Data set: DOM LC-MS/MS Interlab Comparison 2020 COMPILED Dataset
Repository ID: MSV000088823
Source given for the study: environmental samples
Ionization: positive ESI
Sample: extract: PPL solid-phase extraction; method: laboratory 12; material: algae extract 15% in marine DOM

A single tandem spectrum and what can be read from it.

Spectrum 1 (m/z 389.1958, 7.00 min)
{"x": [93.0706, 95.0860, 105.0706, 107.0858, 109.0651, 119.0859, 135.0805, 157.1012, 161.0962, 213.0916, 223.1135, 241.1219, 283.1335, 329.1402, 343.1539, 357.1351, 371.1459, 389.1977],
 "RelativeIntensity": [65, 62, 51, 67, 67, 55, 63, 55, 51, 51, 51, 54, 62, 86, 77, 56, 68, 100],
 "ion": ["C7H9+", "C7H11+", "C8H9+", "C8H11+", "C7H9O+", "C9H11+", "C9H11O+", "C12H13+", "C11H13O+", "C14H13O2+", "", "", "C18H19O3+", "C19H21O5+ loss of C3H8O", "C20H23O5+ loss of C2H6O", "", "", "C22H29O6+ precursor"]}
-> C22H29O6+; most likely C22H28O6 as [M+H]+. No structure assigned.
